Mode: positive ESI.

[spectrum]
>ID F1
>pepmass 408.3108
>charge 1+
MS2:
95.0856 4.91 "C7H11+"
107.0856 5.58 "C8H11+"
109.1013 4.86 "C8H13+"
145.1013 35.89 "C11H13+"
147.1169 5.66 "C11H15+"
149.1326 14.38 "C11H17+"
199.1482 7.34 "C15H19+"
201.1639 6.92 "C15H21+"
213.1639 7.38 "C16H21+"
215.1796 10.82 "C16H23+"
245.1537 6.06
309.2571 100.00 "C23H33+"
310.2605 27.15
319.2419 7.67
337.2524 25.46 "C24H33O+"
338.2561 7.81
355.2636 77.20 "C24H35O2+"
356.2668 22.14
373.2741 76.71 "C24H37O3+"
374.2774 22.23
391.2845 22.27 "C24H39O4+"
392.2882 6.37
Interpretation: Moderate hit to 12-Ketolithocholic acid, CC(CCC(=O)O)C1CCC2C3CCC4CC(O)CCC4(C)C3CC(=O)C12C; C24H38O4 as [M+NH4]+. The formula is firmer than the structure. It comes off at 4.7 min.

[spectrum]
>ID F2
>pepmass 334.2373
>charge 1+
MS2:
109.1014 14.50 "C8H13+"
121.1012 6.13 "C9H13+"
131.0856 7.84 "C10H11+"
133.1013 6.26 "C10H13+"
145.1013 13.45 "C11H13+"
147.1170 6.57 "C11H15+"
159.1166 5.68 "C12H15+"
171.1169 9.39 "C13H15+"
175.1120 5.41 "C12H15O+"
189.1275 72.17 "C13H17O+"
190.1307 10.47
201.1271 5.51 "C14H17O+"
238.1718 9.41
253.1951 49.95 "C19H25+"
254.1985 10.81
271.2055 100.00 "C19H27O+"
272.2088 19.47
289.2160 8.83 "C19H29O2+"
299.2001 49.61 "C20H27O2+"
300.2041 10.88
317.2112 6.52 "C20H29O3+"
334.2382 26.29 "C20H32NO3+ (precursor)"
Interpretation: Ion formula C20H32NO3+; adduct and structure open. Estimated probability 1.00. It comes off at 4.6 min.

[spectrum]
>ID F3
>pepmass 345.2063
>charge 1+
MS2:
95.0857 3.14
173.0965 3.70
187.1120 38.70 "C13H15O+"
188.1152 4.31
202.0843 3.72
207.1170 3.81
224.1202 4.62
225.1277 24.55 "C16H17O+"
226.1310 3.67
267.1743 100.00 "C19H23O+"
268.1777 25.49
327.1953 28.71 "C21H27O3+"
328.1987 8.28
345.2056 4.20 "C21H29O4+ (precursor)"
Interpretation: Ion C21H29O4+, likely [M+H]+ of C21H28O4; structure open. Estimated probability 0.95. It comes off at 4.6 min.
Chance of each structure for C21H28O4 [M+H]+: COC(=O)C1(C)CCCC2(C)c3ccc(C(C)C)cc3C(=O)C(O)C12 14% | Methyl 15-hydroxy-7-oxodehydroabietate, COC(=O)C1(C)CCCC2(C)c3ccc(C(C)(C)O)cc3C(=O)CC12 6% | none of these 80%

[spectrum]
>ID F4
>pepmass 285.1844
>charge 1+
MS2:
67.0546 9.02 "C5H7+"
81.0701 9.22 "C6H9+"
95.0856 23.07 "C7H11+"
109.1012 94.68 "C8H13+"
110.1045 8.06
117.0699 8.58 "C9H9+"
121.1012 6.52 "C9H13+"
131.0856 56.45 "C10H11+"
133.1012 35.01 "C10H13+"
143.0856 27.49 "C11H11+"
157.1013 51.56 "C12H13+"
163.0755 38.92 "C10H11O2+"
169.1013 10.97 "C13H13+"
183.1169 11.25 "C14H15+"
189.0910 26.93 "C12H13O2+"
203.1066 100.00 "C13H15O2+"
204.1102 16.14
215.1069 24.19 "C14H15O2+"
229.1225 8.92 "C15H17O2+"
239.1795 40.23 "C18H23+"
240.1826 9.45
285.1845 54.35 "C19H25O2+ (precursor)"
Interpretation: Ion formula C19H25O2+; adduct and structure open. Estimated probability 1.00. It comes off at 4.5 min.

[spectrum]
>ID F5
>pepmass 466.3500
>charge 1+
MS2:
75.0266 9.06
81.0701 12.38 "C6H9+"
93.0701 10.87 "C7H9+"
95.0856 20.31 "C7H11+"
107.0856 15.86 "C8H11+"
109.1011 13.15 "C8H13+"
119.0858 11.68 "C9H11+"
121.1013 11.72 "C9H13+"
133.1014 11.55 "C10H13+"
145.1014 10.66 "C11H13+"
147.1171 11.51 "C11H15+"
159.1169 12.27 "C12H15+"
161.1326 13.77 "C12H17+"
175.1122 10.36
213.1642 10.76 "C16H21+"
215.1793 9.42 "C16H23+"
253.1952 27.22 "C19H25+"
281.2260 10.96
395.2944 100.00 "C27H39O2+"
396.2979 28.49
413.3053 44.34 "C27H41O3+"
414.3087 12.78
Interpretation: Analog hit: trihydroxycholestanoic acid | CC(CCCC(C)C1CCC2C3C(O)CC4CC(O)CCC4(C)C3CC(O)C12C)C(=O)O | [M+NH4]+ | delta -2.0157 | -H2. 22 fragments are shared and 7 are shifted. Likely C27H44O5, observed as [M+NH4]+. Treat the relationship as a lead only. It comes off at 4.6 min.

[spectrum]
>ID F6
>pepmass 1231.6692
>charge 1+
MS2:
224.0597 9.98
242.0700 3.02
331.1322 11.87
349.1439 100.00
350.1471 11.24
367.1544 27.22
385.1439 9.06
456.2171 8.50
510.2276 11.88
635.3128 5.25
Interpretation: Not annotated. It comes off at 4.5 min.

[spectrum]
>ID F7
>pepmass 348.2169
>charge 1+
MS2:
81.0702 4.02 "C6H9+"
95.0855 6.65 "C7H11+"
109.1013 20.56 "C8H13+"
143.0854 3.43
157.1014 6.56 "C12H13+"
163.0754 3.70
189.0912 9.23 "C12H13O2+"
203.1067 49.61 "C13H15O2+"
204.1098 6.43
215.1068 4.95 "C14H15O2+"
239.1796 10.97 "C18H23+"
285.1846 100.00 "C19H25O2+"
286.1879 22.39
348.2175 17.42 "C20H30NO4+ (precursor)"
Interpretation: Ion C20H30NO4+, likely [M+NH4]+ of C20H26O4; structure open. Estimated probability 0.99. It comes off at 4.5 min.
Chance of each structure for C20H26O4 [M+NH4]+: CC(C(=O)O)c1ccc2c(c1)CCC1C(C)(C(=O)O)CCCC21C 36% | none of these 64%

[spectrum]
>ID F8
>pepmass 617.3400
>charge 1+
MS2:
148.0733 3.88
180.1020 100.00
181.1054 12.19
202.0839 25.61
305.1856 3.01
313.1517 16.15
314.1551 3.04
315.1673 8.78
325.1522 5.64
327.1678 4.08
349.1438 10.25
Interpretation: Not annotated. It comes off at 4.5 min.

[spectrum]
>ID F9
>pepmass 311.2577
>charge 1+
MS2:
67.0547 45.73 "C5H7+"
69.0703 41.50 "C5H9+"
79.0547 23.95 "C6H7+"
81.0701 100.00 "C6H9+"
85.1015 33.08 "C6H13+"
91.0544 23.82 "C7H7+"
93.0703 40.87 "C7H9+"
95.0856 99.27 "C7H11+"
97.1014 28.37 "C7H13+"
99.0805 34.59 "C6H11O+"
107.0855 41.63 "C8H11+"
109.1013 62.35 "C8H13+"
113.0962 40.41 "C7H13O+"
121.1013 39.16 "C9H13+"
123.1169 38.70 "C9H15+"
133.1014 41.60 "C10H13+"
135.1167 28.74 "C10H15+"
149.1329 24.06 "C11H17+"
248.1760 29.10
261.2205 28.30 "C18H29O+"
275.2002 27.27
279.2319 75.44 "C18H31O2+"
Interpretation: Level 3: related to FA 18:2;O, with +CH2 (+14.0157 Da). 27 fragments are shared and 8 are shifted. Ion C19H35O3+, neutral C19H34O3. Probably one more CH2 (methylated form or homolog); the site is not known. The scaffold is a hypothesis. It comes off at 4.7 min.

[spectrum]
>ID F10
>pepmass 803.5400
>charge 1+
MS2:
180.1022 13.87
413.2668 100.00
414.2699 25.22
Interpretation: Ion formula C48H76NaO8+; adduct and structure open. Estimated probability 1.00. It comes off at 4.6 min.

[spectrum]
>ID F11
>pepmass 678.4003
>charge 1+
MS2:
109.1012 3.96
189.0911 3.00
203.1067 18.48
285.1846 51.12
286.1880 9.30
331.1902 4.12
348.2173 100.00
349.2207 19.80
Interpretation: Unassigned. It comes off at 4.5 min.

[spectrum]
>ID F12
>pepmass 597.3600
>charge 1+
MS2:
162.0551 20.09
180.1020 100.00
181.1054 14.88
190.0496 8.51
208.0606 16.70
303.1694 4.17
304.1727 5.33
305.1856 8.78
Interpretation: No annotation. It comes off at 4.7 min.

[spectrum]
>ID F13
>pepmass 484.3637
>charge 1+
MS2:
81.0701 14.90 "C6H9+"
93.0701 12.32 "C7H9+"
95.0856 21.77 "C7H11+"
107.0855 16.78 "C8H11+"
109.1012 20.91 "C8H13+"
121.1013 13.17 "C9H13+"
133.1012 12.54 "C10H13+"
145.1015 19.20 "C11H13+"
147.1167 12.85 "C11H15+"
157.1014 12.43 "C12H13+"
159.1169 14.36 "C12H15+"
162.1127 25.76 "C7H16NO3+"
170.0815 24.72 "C8H12NO3+"
377.2844 16.02
395.2949 100.00 "C27H39O2+"
396.2977 29.05
413.3052 73.05 "C27H41O3+"
414.3091 26.29
431.3156 55.13 "C27H43O4+"
432.3178 18.71
443.2393 13.39
467.2737 14.14
Interpretation: Ion formula C27H50NO6+; adduct and structure open. Estimated probability 1.00. It comes off at 4.4 min.

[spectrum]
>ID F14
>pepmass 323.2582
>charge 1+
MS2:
81.0701 65.67 "C6H9+"
93.0699 30.86 "C7H9+"
95.0856 65.38 "C7H11+"
107.0857 46.56 "C8H11+"
109.1012 60.84 "C8H13+"
121.1012 62.40 "C9H13+"
123.1168 60.01 "C9H15+"
135.1169 96.44 "C10H15+"
139.1120 44.56
147.1170 51.51 "C11H15+"
149.1326 59.96 "C11H17+"
161.1326 39.77 "C12H17+"
163.1482 43.80 "C12H19+"
165.1273 28.64
173.1328 54.54 "C13H17+"
179.1433 30.66
229.1951 33.72
259.2050 45.07
269.2262 59.52 "C20H29+"
275.2368 56.84
287.2363 75.00 "C20H31O+"
305.2466 100.00 "C20H33O2+"
Interpretation: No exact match. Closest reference: rosiptor, C=C1CCC2C(CN)C(C3(C)CCC(O)CC3CO)CCC12C ([M+H]+ 322.2741), shifted by +0.9840 (+O -HN). 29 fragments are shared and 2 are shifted. That gives C20H34O3 ([M+H]+). Treat the relationship as a lead only. It comes off at 4.4 min.

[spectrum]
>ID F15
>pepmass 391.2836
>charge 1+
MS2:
81.0700 11.29 "C6H9+"
95.0855 12.59 "C7H11+"
107.0855 13.00 "C8H11+"
109.1012 11.76 "C8H13+"
119.0855 8.97 "C9H11+"
121.1011 10.15 "C9H13+"
145.1012 65.62 "C11H13+"
147.1167 13.59 "C11H15+"
149.1325 25.07 "C11H17+"
159.1169 12.52 "C12H15+"
161.1325 9.61 "C12H17+"
199.1480 14.84 "C15H19+"
201.1636 12.72 "C15H21+"
213.1638 12.79 "C16H21+"
215.1795 15.82 "C16H23+"
309.2569 100.00 "C23H33+"
310.2602 26.86
337.2522 21.55 "C24H33O+"
355.2633 57.96 "C24H35O2+"
356.2665 16.71
373.2738 41.99 "C24H37O3+"
374.2770 12.19
Interpretation: 12-Ketolithocholic acid, C24H38O4, [M+H]+, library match (level 2). SMILES CC(CCC(=O)O)C1CCC2C3CCC4CC(O)CCC4(C)C3CC(=O)C12C. It comes off at 4.7 min.

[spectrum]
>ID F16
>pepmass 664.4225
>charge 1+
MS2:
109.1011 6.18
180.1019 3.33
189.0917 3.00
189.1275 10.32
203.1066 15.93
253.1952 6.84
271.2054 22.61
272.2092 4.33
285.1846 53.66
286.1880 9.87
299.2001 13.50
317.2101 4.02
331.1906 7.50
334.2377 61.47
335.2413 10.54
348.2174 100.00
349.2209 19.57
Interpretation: Unassigned. It comes off at 4.6 min.

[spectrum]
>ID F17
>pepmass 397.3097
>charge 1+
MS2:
81.0701 31.20 "C6H9+"
93.0699 15.69 "C7H9+"
95.0856 33.23 "C7H11+"
107.0855 22.08 "C8H11+"
109.1013 24.58 "C8H13+"
119.0857 18.71 "C9H11+"
121.1012 21.09 "C9H13+"
133.1012 15.92 "C10H13+"
135.1169 18.12 "C10H15+"
145.1012 18.49 "C11H13+"
147.1170 18.48 "C11H15+"
149.1326 14.90 "C11H17+"
159.1169 16.81 "C12H15+"
161.1325 18.38 "C12H17+"
175.1483 20.84 "C13H19+"
201.1638 17.82 "C15H21+"
215.1796 19.37 "C16H23+"
243.2106 14.90 "C18H27+"
339.2689 31.15 "C24H35O+"
357.2061 47.44
357.2787 100.00 "C24H37O2+"
397.3112 40.89 "C27H41O2+ (precursor)"
Interpretation: Ion formula C27H41O2+; adduct and structure open. Estimated probability 1.00. It comes off at 4.6 min.
Chance of each structure: 3beta,7alpha-Dihydroxy-5-cholestenoate, CC(CCCC(C)C1CCC2C3C(O)C=C4CC(O)CCC4(C)C3CCC12C)C(=O)O as [M+H-2H2O]+ 22% | CC(CCCC(C)C1CCC2C3C=CC4=CC(O)CCC4(C)C3CCC12C)C(=O)O as [M+H-H2O]+ 4% | 3beta,4beta-dihydroxycholest-5-en-26-oate, CC(CCCC(C)C1CCC2C3CC=C4C(O)C(O)CCC4(C)C3CCC12C)C(=O)O as [M+H-2H2O]+ 4% | none of these 70%

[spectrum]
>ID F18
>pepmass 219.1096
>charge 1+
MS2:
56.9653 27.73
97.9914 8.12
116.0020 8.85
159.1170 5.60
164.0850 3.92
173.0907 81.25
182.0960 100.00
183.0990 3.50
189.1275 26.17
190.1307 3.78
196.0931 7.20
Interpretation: Unknown. It comes off at 4.6 min.

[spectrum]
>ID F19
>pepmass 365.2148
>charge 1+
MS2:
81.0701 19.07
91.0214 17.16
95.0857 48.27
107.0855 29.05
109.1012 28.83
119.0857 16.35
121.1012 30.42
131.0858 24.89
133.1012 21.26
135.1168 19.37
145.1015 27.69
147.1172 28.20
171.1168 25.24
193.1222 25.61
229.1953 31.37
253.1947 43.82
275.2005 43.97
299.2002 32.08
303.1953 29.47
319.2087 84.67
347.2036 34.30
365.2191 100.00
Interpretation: No confident match or formula. It comes off at 4.4 min.

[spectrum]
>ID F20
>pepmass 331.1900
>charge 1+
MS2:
81.0701 9.16 "C6H9+"
93.0700 12.01 "C7H9+"
95.0856 14.28 "C7H11+"
107.0856 12.54 "C8H11+"
109.1012 9.50 "C8H13+"
119.0856 10.44 "C9H11+"
121.1012 24.11 "C9H13+"
131.0856 8.83 "C10H11+"
133.1013 9.27 "C10H13+"
145.1013 9.19 "C11H13+"
147.0806 12.88 "C10H11O+"
147.1169 18.49 "C11H15+"
151.0754 11.07 "C9H11O2+"
163.0755 13.26 "C10H11O2+"
239.1795 26.42 "C18H23+"
267.1742 33.30 "C19H23O+"
285.1846 47.95 "C19H25O2+"
286.1880 11.00
295.1686 9.75 "C20H23O2+"
313.1792 37.21 "C20H25O3+"
314.1831 9.84
331.1901 100.00 "C20H27O4+ (precursor)"
Interpretation: Ion formula C20H27O4+; adduct and structure open. Estimated probability 1.00. It comes off at 4.4 min.

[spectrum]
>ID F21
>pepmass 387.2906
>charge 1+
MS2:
81.0701 26.56 "C6H9+"
95.0857 29.66 "C7H11+"
105.0701 19.59 "C8H9+"
107.0857 20.62 "C8H11+"
109.1012 23.34 "C8H13+"
115.0755 20.54 "C6H11O2+"
119.0857 23.65 "C9H11+"
121.1012 31.69 "C9H13+"
133.1013 22.91 "C10H13+"
135.1168 24.04 "C10H15+"
145.1013 27.47 "C11H13+"
147.1170 37.99 "C11H15+"
149.0963 23.75 "C10H13O+"
159.1171 49.51 "C12H15+"
161.1327 41.80 "C12H17+"
173.1326 31.18 "C13H17+"
175.1484 19.49 "C13H19+"
227.1798 20.07 "C17H23+"
369.2058 39.53
369.2798 100.00 "C25H37O2+"
370.2833 32.81
387.2935 26.68 "C25H39O3+ (precursor)"
Interpretation: Ion formula C25H39O3+; adduct and structure open. Class: Steroids and steroid derivatives. Estimated probability 1.00. It comes off at 4.6 min.

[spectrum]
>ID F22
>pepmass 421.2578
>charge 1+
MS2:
69.0703 38.33 "C5H9+"
81.0701 64.70 "C6H9+"
93.0700 34.38 "C7H9+"
95.0856 83.69 "C7H11+"
107.0856 34.01 "C8H11+"
109.1012 49.02 "C8H13+"
115.0752 32.30 "C6H11O2+"
119.0857 30.44 "C9H11+"
121.1013 48.51 "C9H13+"
129.0908 33.59 "C7H13O2+"
133.1015 27.88 "C10H13+"
135.1167 27.03 "C10H15+"
145.1014 27.95 "C11H13+"
159.1163 39.50 "C12H15+"
161.1325 26.66 "C12H17+"
193.1223 45.34 "C12H17O2+"
199.1478 30.37 "C15H19+"
223.1325 35.11 "C13H19O3+"
339.2322 100.00 "C23H31O2+"
340.2366 29.32
357.2431 66.60 "C23H33O3+"
421.2612 95.56 "C24H37O6+ (precursor)"
Interpretation: Ion formula C24H37O6+; adduct and structure open. Estimated probability 1.00. It comes off at 4.4 min.

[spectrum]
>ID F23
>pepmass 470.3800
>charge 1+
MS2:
81.0701 17.55 "C6H9+"
93.0699 9.25 "C7H9+"
95.0856 17.97 "C7H11+"
107.0856 15.38 "C8H11+"
109.1013 30.00 "C8H13+"
119.0856 11.00 "C9H11+"
121.1012 13.16 "C9H13+"
135.1171 10.68 "C10H15+"
145.1013 17.93 "C11H13+"
147.1169 12.30 "C11H15+"
159.1170 16.74 "C12H15+"
161.1326 10.25 "C12H17+"
173.1326 10.03 "C13H17+"
213.1642 10.80 "C16H21+"
253.1949 11.54 "C19H25+"
363.3056 23.03
381.3154 85.01 "C27H41O+"
382.3187 29.91
399.3262 100.00 "C27H43O2+"
400.3297 32.01
417.3367 34.52 "C27H45O3+"
418.3411 11.82
Interpretation: Ion C27H52NO5+, likely [M+NH4]+ of C27H48O5; structure open. Class: Steroids and steroid derivatives. Estimated probability 0.99. It comes off at 4.4 min.
Chance of each structure for C27H48O5 [M+NH4]+: 5beta-Bufol, CC(CCCC(C)(O)CO)C1CCC2C3C(O)CC4CC(O)CCC4(C)C3CC(O)C12C 14% | 5b-Cholestane-3a,7a,12a,24,25-pentol, CC(CCC(O)C(C)(C)O)C1CCC2C3C(O)CC4CC(O)CCC4(C)C3CC(O)C12C 8% | 5b-Cholestane-3a,7a,12a,23R,25-pentol, CC(CC(O)CC(C)(C)O)C1CCC2C3C(O)CC4CC(O)CCC4(C)C3CC(O)C12C 5% | 5beta-cholestane-3alpha,7alpha,12alpha,24,26-pentol, CC(CO)C(O)CCC(C)C1CCC2C3C(O)CC4CC(O)CCC4(C)C3CC(O)C12C 4% | none of these 69%

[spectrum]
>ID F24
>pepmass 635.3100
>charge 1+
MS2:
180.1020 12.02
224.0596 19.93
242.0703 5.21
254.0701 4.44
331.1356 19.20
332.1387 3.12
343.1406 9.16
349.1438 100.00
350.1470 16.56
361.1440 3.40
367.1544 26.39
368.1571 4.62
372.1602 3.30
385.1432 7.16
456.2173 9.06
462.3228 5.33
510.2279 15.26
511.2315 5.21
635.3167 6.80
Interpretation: Not annotated. It comes off at 4.5 min.

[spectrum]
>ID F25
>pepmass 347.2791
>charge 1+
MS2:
67.0546 50.73 "C5H7+"
69.0703 19.63 "C5H9+"
81.0701 91.02 "C6H9+"
85.1014 21.95 "C6H13+"
93.0700 24.79 "C7H9+"
95.0856 80.96 "C7H11+"
107.0856 19.41 "C8H11+"
109.1012 53.08 "C8H13+"
113.0964 21.11 "C7H13O+"
121.1013 31.67 "C9H13+"
123.1169 36.79 "C9H15+"
133.1011 19.95 "C10H13+"
135.1171 20.12 "C10H15+"
137.1327 25.10 "C10H17+"
147.1171 21.19 "C11H15+"
149.1327 22.03 "C11H17+"
165.0912 30.91 "C10H13O2+"
243.2110 19.87 "C18H27+"
261.2216 33.96 "C18H29O+"
279.2316 100.00 "C18H31O2+"
293.2463 36.30 "C19H33O2+"
311.2573 22.64 "C19H35O3+"
Interpretation: Ion C19H39O5+, likely [M+H]+ of C19H38O5; structure open. Estimated probability 0.98. It comes off at 4.7 min.
Chance of each structure for C19H38O5 [M+H]+: methyl (9S,12S,13S)-9,12,13-trihydroxyoctadecanoate, CCCCCC(O)C(O)CCC(O)CCCCCCCC(=O)OC 30% | methyl 9,10,13-trihydroxyoctadecanoate, CCCCCC(O)CCC(O)C(O)CCCCCCCC(=O)OC 5% | methyl 9,10,12-trihydroxyoctadecanoate, CCCCCCC(O)CC(O)C(O)CCCCCCCC(=O)OC 3% | CCCCCC(O)C(O)CC(O)CCCCCCCCC(=O)OC (in silico) 3% | none of these 59%

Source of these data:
Species: Rattus norvegicus
Instrument: Q Exactive
Material: feces
Title: ONR RatStudy
Tags: Sleep Deprivation
Repository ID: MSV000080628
